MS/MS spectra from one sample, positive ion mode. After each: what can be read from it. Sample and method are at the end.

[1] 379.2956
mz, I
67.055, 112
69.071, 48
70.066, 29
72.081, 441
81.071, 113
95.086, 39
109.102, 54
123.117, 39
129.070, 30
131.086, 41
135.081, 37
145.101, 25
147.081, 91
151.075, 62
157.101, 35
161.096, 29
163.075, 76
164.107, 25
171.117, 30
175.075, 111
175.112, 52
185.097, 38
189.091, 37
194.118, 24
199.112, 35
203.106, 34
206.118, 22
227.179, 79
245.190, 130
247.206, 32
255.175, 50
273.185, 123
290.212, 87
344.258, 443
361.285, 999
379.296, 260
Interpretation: The ion is C22H39N2O3+. Confidence 0.99. tR 3.9 min.
Annotated peaks: m/z 379.296 precursor | m/z 361.285 C22H37N2O2+ | m/z 344.258 C22H34NO2+ | m/z 290.212 C18H28NO2+ | m/z 245.190 C17H25O+ | m/z 175.112 C12H15O+ | m/z 175.075 C11H11O2+ | m/z 163.075 C10H11O2+ | m/z 151.075 C9H11O2+ | m/z 147.081 C10H11O+ | m/z 131.086 C10H11+ | m/z 109.102 C8H13+ | m/z 81.071 C6H9+ | m/z 72.081 C4H10N+ | m/z 69.071 C5H9+ | m/z 67.055 C5H7+

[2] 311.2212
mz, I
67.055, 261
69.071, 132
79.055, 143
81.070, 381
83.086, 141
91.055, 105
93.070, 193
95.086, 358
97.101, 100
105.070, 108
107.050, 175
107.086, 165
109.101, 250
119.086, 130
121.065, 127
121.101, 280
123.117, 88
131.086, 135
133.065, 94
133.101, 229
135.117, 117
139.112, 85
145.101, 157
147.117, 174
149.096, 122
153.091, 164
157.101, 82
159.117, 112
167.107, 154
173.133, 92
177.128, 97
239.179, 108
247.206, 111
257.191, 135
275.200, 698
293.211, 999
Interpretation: The ion is C18H31O4+. Likely class: Fatty Acyls. Confidence 1.00. tR 3.7 min.
Annotated peaks: m/z 293.211 C18H29O3+ | m/z 275.200 C18H27O2+ | m/z 257.191 C18H25O+ | m/z 247.206 C17H27O+ | m/z 239.179 C18H23+ | m/z 177.128 C12H17O+ | m/z 167.107 C10H15O2+ | m/z 159.117 C12H15+ | m/z 157.101 C12H13+ | m/z 153.091 C9H13O2+ | m/z 149.096 C10H13O+ | m/z 147.117 C11H15+ | m/z 145.101 C11H13+ | m/z 139.112 C9H15O+ | m/z 135.117 C10H15+ | m/z 133.101 C10H13+ | m/z 133.065 C9H9O+ | m/z 131.086 C10H11+ | m/z 123.117 C9H15+ | m/z 121.101 C9H13+ | m/z 121.065 C8H9O+ | m/z 119.086 C9H11+ | m/z 109.101 C8H13+ | m/z 107.086 C8H11+ | m/z 107.050 C7H7O+ | m/z 105.070 C8H9+ | m/z 97.101 C7H13+ | m/z 95.086 C7H11+ | m/z 93.070 C7H9+ | m/z 91.055 C7H7+ | m/z 83.086 C6H11+ | m/z 81.070 C6H9+ | m/z 79.055 C6H7+ | m/z 69.071 C5H9+ | m/z 67.055 C5H7+

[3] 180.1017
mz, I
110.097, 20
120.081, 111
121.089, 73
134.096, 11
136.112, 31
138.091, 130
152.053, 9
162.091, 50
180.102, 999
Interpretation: The ion is C10H14NO2+. May be an in-source fragment. Confidence 0.99. tR 3.9 min.
Annotated peaks: m/z 180.102 precursor | m/z 162.091 C10H12NO+ | m/z 138.091 C8H12NO+ | m/z 136.112 C9H14N+ | m/z 134.096 C9H12N+ | m/z 121.089 C8H11N+• | m/z 120.081 C8H10N+ | m/z 110.097 C7H12N+

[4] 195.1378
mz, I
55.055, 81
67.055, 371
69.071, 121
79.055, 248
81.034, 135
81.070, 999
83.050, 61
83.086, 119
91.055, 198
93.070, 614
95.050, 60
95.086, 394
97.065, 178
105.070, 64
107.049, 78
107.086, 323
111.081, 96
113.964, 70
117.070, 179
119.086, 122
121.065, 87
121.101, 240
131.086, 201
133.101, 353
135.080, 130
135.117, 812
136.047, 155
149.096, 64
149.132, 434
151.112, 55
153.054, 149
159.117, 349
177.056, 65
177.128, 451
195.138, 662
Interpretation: The ion is C12H19O2+. Confidence 1.00. tR 3.8 min.
Annotated peaks: m/z 195.138 precursor | m/z 177.128 C12H17O+ | m/z 159.117 C12H15+ | m/z 151.112 C10H15O+ | m/z 149.132 C11H17+ | m/z 149.096 C10H13O+ | m/z 135.117 C10H15+ | m/z 135.080 C9H11O+ | m/z 133.101 C10H13+ | m/z 131.086 C10H11+ | m/z 121.101 C9H13+ | m/z 121.065 C8H9O+ | m/z 119.086 C9H11+ | m/z 117.070 C9H9+ | m/z 111.081 C7H11O+ | m/z 107.086 C8H11+ | m/z 107.049 C7H7O+ | m/z 105.070 C8H9+ | m/z 97.065 C6H9O+ | m/z 95.086 C7H11+ | m/z 95.050 C6H7O+ | m/z 93.070 C7H9+ | m/z 91.055 C7H7+ | m/z 83.086 C6H11+ | m/z 83.050 C5H7O+ | m/z 81.070 C6H9+ | m/z 81.034 C5H5O+ | m/z 79.055 C6H7+ | m/z 69.071 C5H9+ | m/z 67.055 C5H7+ | m/z 55.055 C4H7+

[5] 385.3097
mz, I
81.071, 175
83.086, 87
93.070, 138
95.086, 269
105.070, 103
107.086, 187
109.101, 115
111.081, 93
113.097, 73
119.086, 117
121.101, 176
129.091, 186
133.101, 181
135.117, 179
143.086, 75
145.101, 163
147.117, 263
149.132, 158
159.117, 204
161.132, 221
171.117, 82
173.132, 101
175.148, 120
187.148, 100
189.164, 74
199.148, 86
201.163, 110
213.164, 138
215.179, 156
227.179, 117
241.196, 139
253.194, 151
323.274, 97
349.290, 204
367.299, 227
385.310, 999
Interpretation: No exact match. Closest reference: 24-oxocholesterol (LMST01010133), CC(C)C(=O)CCC(C)C1CCC2C3CC=C4CC(O)CCC4(C)C3CCC12C ([M+H-H2O]+ 383.3308), shifted by +1.9793 (+O -CH2). That gives C26H41O2+. Treat the relationship as a lead only. tR 3.7 min.
Annotated peaks: m/z 385.310 precursor | m/z 367.299 C26H39O+ | m/z 215.179 C16H23+ | m/z 213.164 C16H21+ | m/z 201.163 C15H21+ | m/z 199.148 C15H19+ | m/z 189.164 C14H21+ | m/z 187.148 C14H19+ | m/z 175.148 C13H19+ | m/z 173.132 C13H17+ | m/z 171.117 C13H15+ | m/z 161.132 C12H17+ | m/z 159.117 C12H15+ | m/z 149.132 C11H17+ | m/z 147.117 C11H15+ | m/z 145.101 C11H13+ | m/z 135.117 C10H15+ | m/z 133.101 C10H13+ | m/z 129.091 C7H13O2+ | m/z 121.101 C9H13+ | m/z 119.086 C9H11+ | m/z 111.081 C7H11O+ | m/z 109.101 C8H13+ | m/z 107.086 C8H11+ | m/z 105.070 C8H9+ | m/z 95.086 C7H11+ | m/z 93.070 C7H9+ | m/z 83.086 C6H11+ | m/z 81.071 C6H9+

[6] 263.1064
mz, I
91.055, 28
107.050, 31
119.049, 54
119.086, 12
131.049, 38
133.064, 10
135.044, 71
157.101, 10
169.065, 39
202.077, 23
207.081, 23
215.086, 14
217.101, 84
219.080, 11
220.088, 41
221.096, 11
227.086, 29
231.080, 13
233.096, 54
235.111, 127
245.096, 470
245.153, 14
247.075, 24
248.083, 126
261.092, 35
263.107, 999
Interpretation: The ion is C18H15O2+. Confidence 1.00. tR 3.7 min.
Annotated peaks: m/z 263.107 precursor | m/z 248.083 C17H12O2+• | m/z 247.075 C17H11O2+ | m/z 245.096 C18H13O+ | m/z 235.111 C17H15O+ | m/z 233.096 C17H13O+ | m/z 227.086 C18H11+ | m/z 217.101 C17H13+ | m/z 207.081 C15H11O+ | m/z 169.065 C12H9O+ | m/z 135.044 C8H7O2+ | m/z 131.049 C9H7O+ | m/z 119.049 C8H7O+ | m/z 107.050 C7H7O+ | m/z 91.055 C7H7+

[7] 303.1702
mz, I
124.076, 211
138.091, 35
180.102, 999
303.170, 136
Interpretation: Ion formula probably C17H23N2O3+. Confidence 0.53. tR 3.7 min.
Annotated peaks: m/z 303.170 precursor | m/z 180.102 C10H14NO2+ | m/z 124.076 C7H10NO+

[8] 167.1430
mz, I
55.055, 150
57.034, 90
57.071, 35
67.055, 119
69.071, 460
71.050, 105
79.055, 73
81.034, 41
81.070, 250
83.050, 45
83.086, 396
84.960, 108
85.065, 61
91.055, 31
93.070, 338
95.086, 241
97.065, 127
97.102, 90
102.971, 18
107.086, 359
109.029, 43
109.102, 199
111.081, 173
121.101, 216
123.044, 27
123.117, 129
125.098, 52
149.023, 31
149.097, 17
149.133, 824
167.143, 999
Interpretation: The ion is C11H19O+. Confidence 1.00. tR 3.9 min.
Annotated peaks: m/z 167.143 precursor | m/z 149.133 C11H17+ | m/z 123.117 C9H15+ | m/z 121.101 C9H13+ | m/z 111.081 C7H11O+ | m/z 109.102 C8H13+ | m/z 107.086 C8H11+ | m/z 97.102 C7H13+ | m/z 97.065 C6H9O+ | m/z 95.086 C7H11+ | m/z 93.070 C7H9+ | m/z 85.065 C5H9O+ | m/z 83.086 C6H11+ | m/z 83.050 C5H7O+ | m/z 81.070 C6H9+ | m/z 81.034 C5H5O+ | m/z 79.055 C6H7+ | m/z 71.050 C4H7O+ | m/z 69.071 C5H9+ | m/z 67.055 C5H7+ | m/z 57.071 C4H9+ | m/z 57.034 C3H5O+ | m/z 55.055 C4H7+

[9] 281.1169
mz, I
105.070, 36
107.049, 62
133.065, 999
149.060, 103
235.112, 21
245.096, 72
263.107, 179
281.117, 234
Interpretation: The ion is C18H17O3+. Confidence 0.98. tR 3.7 min.
Annotated peaks: m/z 281.117 precursor | m/z 263.107 C18H15O2+ | m/z 245.096 C18H13O+ | m/z 149.060 C9H9O2+ | m/z 133.065 C9H9O+ | m/z 107.049 C7H7O+
Possible structures for C18H18O4 [M+H-H2O]+ (probability): 0.30 Enterolactone, O=C1OCC(Cc2cccc(O)c2)C1Cc1cccc(O)c1 | 0.70 other

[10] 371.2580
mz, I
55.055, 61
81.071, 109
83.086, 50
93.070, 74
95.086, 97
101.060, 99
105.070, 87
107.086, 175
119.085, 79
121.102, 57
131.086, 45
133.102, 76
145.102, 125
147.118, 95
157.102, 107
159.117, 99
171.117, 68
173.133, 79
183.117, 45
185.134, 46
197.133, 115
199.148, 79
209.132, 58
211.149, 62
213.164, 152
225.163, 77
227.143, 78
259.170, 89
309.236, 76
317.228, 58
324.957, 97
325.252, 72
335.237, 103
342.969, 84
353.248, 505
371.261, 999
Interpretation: No annotation. tR 3.7 min.

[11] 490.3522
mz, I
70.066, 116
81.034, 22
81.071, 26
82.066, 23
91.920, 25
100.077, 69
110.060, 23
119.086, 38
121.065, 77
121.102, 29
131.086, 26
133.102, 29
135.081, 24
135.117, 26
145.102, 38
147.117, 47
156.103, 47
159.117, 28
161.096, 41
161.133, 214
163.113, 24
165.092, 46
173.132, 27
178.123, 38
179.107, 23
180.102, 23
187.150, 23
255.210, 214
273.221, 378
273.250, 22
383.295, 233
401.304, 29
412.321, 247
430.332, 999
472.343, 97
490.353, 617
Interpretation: The ion is C29H48NO5+. Likely class: Steroids and steroid derivatives. Confidence 0.99. tR 3.8 min.
Annotated peaks: m/z 490.353 precursor | m/z 472.343 C29H46NO4+ | m/z 430.332 C27H44NO3+ | m/z 412.321 C27H42NO2+ | m/z 383.295 C26H39O2+ | m/z 273.221 C19H29O+ | m/z 255.210 C19H27+ | m/z 165.092 C10H13O2+ | m/z 161.133 C12H17+ | m/z 161.096 C11H13O+ | m/z 156.103 C8H14NO2+ | m/z 147.117 C11H15+ | m/z 121.065 C8H9O+ | m/z 100.077 C5H10NO+ | m/z 70.066 C4H8N+

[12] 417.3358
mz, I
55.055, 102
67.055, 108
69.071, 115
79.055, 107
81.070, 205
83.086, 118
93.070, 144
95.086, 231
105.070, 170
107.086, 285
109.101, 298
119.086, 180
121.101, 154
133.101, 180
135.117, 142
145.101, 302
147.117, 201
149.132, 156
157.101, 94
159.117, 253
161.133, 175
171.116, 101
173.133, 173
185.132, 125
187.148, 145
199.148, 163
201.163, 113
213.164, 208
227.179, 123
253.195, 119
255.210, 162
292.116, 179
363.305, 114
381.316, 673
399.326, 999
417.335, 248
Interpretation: The ion is C27H45O3+. Confidence 1.00. tR 3.8 min.
Annotated peaks: m/z 417.335 precursor | m/z 399.326 C27H43O2+ | m/z 381.316 C27H41O+ | m/z 363.305 C27H39+ | m/z 255.210 C19H27+ | m/z 227.179 C17H23+ | m/z 213.164 C16H21+ | m/z 201.163 C15H21+ | m/z 199.148 C15H19+ | m/z 187.148 C14H19+ | m/z 185.132 C14H17+ | m/z 173.133 C13H17+ | m/z 171.116 C13H15+ | m/z 161.133 C12H17+ | m/z 159.117 C12H15+ | m/z 157.101 C12H13+ | m/z 149.132 C11H17+ | m/z 147.117 C11H15+ | m/z 145.101 C11H13+ | m/z 135.117 C10H15+ | m/z 133.101 C10H13+ | m/z 121.101 C9H13+ | m/z 119.086 C9H11+ | m/z 109.101 C8H13+ | m/z 107.086 C8H11+ | m/z 105.070 C8H9+ | m/z 95.086 C7H11+ | m/z 93.070 C7H9+ | m/z 83.086 C6H11+ | m/z 81.070 C6H9+ | m/z 79.055 C6H7+ | m/z 69.071 C5H9+ | m/z 67.055 C5H7+ | m/z 55.055 C4H7+

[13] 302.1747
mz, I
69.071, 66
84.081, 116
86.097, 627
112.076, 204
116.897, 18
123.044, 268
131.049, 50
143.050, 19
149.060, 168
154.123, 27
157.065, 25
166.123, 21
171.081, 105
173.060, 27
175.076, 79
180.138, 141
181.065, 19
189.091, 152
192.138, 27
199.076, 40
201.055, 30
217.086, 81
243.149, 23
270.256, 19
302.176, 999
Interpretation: Ion C18H24NO3+, likely [M+H]+ of C18H23NO3; structure open. Confidence 0.93. tR 3.9 min.
Annotated peaks: m/z 302.176 precursor | m/z 217.086 C13H13O3+ | m/z 201.055 C12H9O3+ | m/z 199.076 C13H11O2+ | m/z 192.138 C12H18NO+ | m/z 189.091 C12H13O2+ | m/z 180.138 C11H18NO+ | m/z 175.076 C11H11O2+ | m/z 173.060 C11H9O2+ | m/z 171.081 C12H11O+ | m/z 154.123 C9H16NO+ | m/z 149.060 C9H9O2+ | m/z 131.049 C9H7O+ | m/z 123.044 C7H7O2+ | m/z 112.076 C6H10NO+ | m/z 86.097 C5H12N+ | m/z 84.081 C5H10N+ | m/z 69.071 C5H9+
Possible structures for C18H23NO3 [M+H]+ (probability): 0.22 O=C(C=CC=CCCc1ccc(O)c(O)c1)N1CCCCC1 (in silico) | 0.78 other

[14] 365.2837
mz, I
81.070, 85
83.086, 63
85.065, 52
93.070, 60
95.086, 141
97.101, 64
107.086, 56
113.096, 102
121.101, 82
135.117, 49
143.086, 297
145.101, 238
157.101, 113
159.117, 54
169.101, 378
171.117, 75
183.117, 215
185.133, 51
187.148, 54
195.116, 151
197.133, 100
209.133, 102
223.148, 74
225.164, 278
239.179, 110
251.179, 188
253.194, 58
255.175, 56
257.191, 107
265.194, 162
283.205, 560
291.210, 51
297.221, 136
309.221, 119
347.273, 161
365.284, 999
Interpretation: The ion is C26H37O+. Confidence 0.99. tR 3.9 min.
Annotated peaks: m/z 365.284 precursor | m/z 347.273 C26H35+ | m/z 309.221 C22H29O+ | m/z 297.221 C21H29O+ | m/z 283.205 C20H27O+ | m/z 257.191 C18H25O+ | m/z 255.175 C18H23O+ | m/z 251.179 C19H23+ | m/z 239.179 C18H23+ | m/z 225.164 C17H21+ | m/z 223.148 C17H19+ | m/z 209.133 C16H17+ | m/z 197.133 C15H17+ | m/z 195.116 C15H15+ | m/z 187.148 C14H19+ | m/z 185.133 C14H17+ | m/z 183.117 C14H15+ | m/z 171.117 C13H15+ | m/z 169.101 C13H13+ | m/z 159.117 C12H15+ | m/z 157.101 C12H13+ | m/z 145.101 C11H13+ | m/z 143.086 C11H11+ | m/z 135.117 C10H15+ | m/z 121.101 C9H13+ | m/z 113.096 C7H13O+ | m/z 107.086 C8H11+ | m/z 97.101 C7H13+ | m/z 95.086 C7H11+ | m/z 93.070 C7H9+ | m/z 85.065 C5H9O+ | m/z 83.086 C6H11+ | m/z 81.070 C6H9+

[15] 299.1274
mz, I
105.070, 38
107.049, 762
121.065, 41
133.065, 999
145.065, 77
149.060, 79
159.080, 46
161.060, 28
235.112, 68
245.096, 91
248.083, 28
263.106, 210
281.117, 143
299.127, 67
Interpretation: Enterolactone, C18H18O4, [M+H]+, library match (level 2). SMILES O=C1OCC(Cc2cccc(O)c2)C1Cc1cccc(O)c1. (Furanoid lignans). tR 3.7 min.
Annotated peaks: m/z 299.127 precursor | m/z 281.117 C18H17O3+ | m/z 263.106 C18H15O2+ | m/z 245.096 C18H13O+ | m/z 235.112 C17H15O+ | m/z 161.060 C10H9O2+ | m/z 159.080 C11H11O+ | m/z 149.060 C9H9O2+ | m/z 145.065 C10H9O+ | m/z 133.065 C9H9O+ | m/z 121.065 C8H9O+ | m/z 107.049 C7H7O+ (*Cc1cccc(O)c1) | m/z 105.070 C8H9+

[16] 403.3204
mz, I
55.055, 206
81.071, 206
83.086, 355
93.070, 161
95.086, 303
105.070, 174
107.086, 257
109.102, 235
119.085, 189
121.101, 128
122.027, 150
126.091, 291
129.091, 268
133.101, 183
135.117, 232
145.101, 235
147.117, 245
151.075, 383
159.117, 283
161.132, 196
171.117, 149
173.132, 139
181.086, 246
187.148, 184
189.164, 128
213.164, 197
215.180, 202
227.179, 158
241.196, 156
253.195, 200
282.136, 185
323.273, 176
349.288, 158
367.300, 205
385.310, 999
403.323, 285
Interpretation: The ion is C26H43O3+. Likely class: Steroids and steroid derivatives. Confidence 0.99. tR 3.7 min.
Annotated peaks: m/z 403.323 precursor | m/z 385.310 C26H41O2+ | m/z 367.300 C26H39O+ | m/z 349.288 C26H37+ | m/z 323.273 C24H35+ | m/z 241.196 C18H25+ | m/z 227.179 C17H23+ | m/z 215.180 C16H23+ | m/z 213.164 C16H21+ | m/z 189.164 C14H21+ | m/z 187.148 C14H19+ | m/z 181.086 C10H13O3+ | m/z 173.132 C13H17+ | m/z 171.117 C13H15+ | m/z 161.132 C12H17+ | m/z 159.117 C12H15+ | m/z 151.075 C9H11O2+ | m/z 147.117 C11H15+ | m/z 145.101 C11H13+ | m/z 135.117 C10H15+ | m/z 133.101 C10H13+ | m/z 129.091 C7H13O2+ | m/z 121.101 C9H13+ | m/z 119.085 C9H11+ | m/z 109.102 C8H13+ | m/z 107.086 C8H11+ | m/z 105.070 C8H9+ | m/z 95.086 C7H11+ | m/z 93.070 C7H9+ | m/z 83.086 C6H11+ | m/z 81.071 C6H9+ | m/z 55.055 C4H7+

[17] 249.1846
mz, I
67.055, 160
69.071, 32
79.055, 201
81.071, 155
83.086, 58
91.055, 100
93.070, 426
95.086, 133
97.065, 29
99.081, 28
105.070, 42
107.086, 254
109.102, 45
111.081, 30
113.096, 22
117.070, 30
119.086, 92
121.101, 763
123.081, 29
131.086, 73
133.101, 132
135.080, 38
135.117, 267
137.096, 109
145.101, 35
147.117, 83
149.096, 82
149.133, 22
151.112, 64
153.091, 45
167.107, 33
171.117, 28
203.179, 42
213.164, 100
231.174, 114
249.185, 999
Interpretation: The ion is C16H25O2+. Confidence 1.00. tR 3.9 min.
Annotated peaks: m/z 249.185 precursor | m/z 231.174 C16H23O+ | m/z 213.164 C16H21+ | m/z 203.179 C15H23+ | m/z 167.107 C10H15O2+ | m/z 153.091 C9H13O2+ | m/z 151.112 C10H15O+ | m/z 149.096 C10H13O+ | m/z 147.117 C11H15+ | m/z 145.101 C11H13+ | m/z 137.096 C9H13O+ | m/z 135.117 C10H15+ | m/z 135.080 C9H11O+ | m/z 133.101 C10H13+ | m/z 131.086 C10H11+ | m/z 121.101 C9H13+ | m/z 119.086 C9H11+ | m/z 109.102 C8H13+ | m/z 107.086 C8H11+ | m/z 105.070 C8H9+ | m/z 95.086 C7H11+ | m/z 93.070 C7H9+ | m/z 91.055 C7H7+ | m/z 83.086 C6H11+ | m/z 81.071 C6H9+ | m/z 79.055 C6H7+ | m/z 69.071 C5H9+ | m/z 67.055 C5H7+

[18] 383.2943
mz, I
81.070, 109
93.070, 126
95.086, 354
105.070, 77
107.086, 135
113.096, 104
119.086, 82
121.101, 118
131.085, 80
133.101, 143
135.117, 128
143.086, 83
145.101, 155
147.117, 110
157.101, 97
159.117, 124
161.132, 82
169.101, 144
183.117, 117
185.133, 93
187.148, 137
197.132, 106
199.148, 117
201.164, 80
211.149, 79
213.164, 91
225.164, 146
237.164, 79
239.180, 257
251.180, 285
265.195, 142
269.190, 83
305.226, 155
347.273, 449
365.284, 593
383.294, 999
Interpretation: The ion is C26H39O2+. Likely class: Steroids and steroid derivatives. Confidence 0.99. tR 3.9 min.
Annotated peaks: m/z 383.294 precursor | m/z 365.284 C26H37O+ | m/z 347.273 C26H35+ | m/z 305.226 C23H29+ | m/z 269.190 C19H25O+ | m/z 265.195 C20H25+ | m/z 251.180 C19H23+ | m/z 239.180 C18H23+ | m/z 237.164 C18H21+ | m/z 225.164 C17H21+ | m/z 213.164 C16H21+ | m/z 211.149 C16H19+ | m/z 201.164 C15H21+ | m/z 199.148 C15H19+ | m/z 197.132 C15H17+ | m/z 187.148 C14H19+ | m/z 185.133 C14H17+ | m/z 183.117 C14H15+ | m/z 169.101 C13H13+ | m/z 161.132 C12H17+ | m/z 159.117 C12H15+ | m/z 157.101 C12H13+ | m/z 147.117 C11H15+ | m/z 145.101 C11H13+ | m/z 143.086 C11H11+ | m/z 135.117 C10H15+ | m/z 133.101 C10H13+ | m/z 131.085 C10H11+ | m/z 121.101 C9H13+ | m/z 119.086 C9H11+ | m/z 113.096 C7H13O+ | m/z 107.086 C8H11+ | m/z 105.070 C8H9+ | m/z 95.086 C7H11+ | m/z 93.070 C7H9+ | m/z 81.070 C6H9+
Possible structures (probability): 0.11 CC(=O)CCCC(C)C1CCC2C3=CC=C4CC(O)CC(O)C4(C)C3CCC21C as [M+H-H2O]+ | 0.03 CC(C=CC(C)C1CC(O)C2=C3CC(O)C4CC(O)CCC4(C)C3CCC21C)CO as [M+H-2H2O]+ | 0.86 other

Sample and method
Species: Homo sapiens
MS platform: Q Exactive
Extract: methanol-water (1:1)
Material: feces
Time: visit T3
Method: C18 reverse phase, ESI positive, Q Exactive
Treatment: anti-inflammatory diet
Clinical group: rheumatoid arthritis
Project: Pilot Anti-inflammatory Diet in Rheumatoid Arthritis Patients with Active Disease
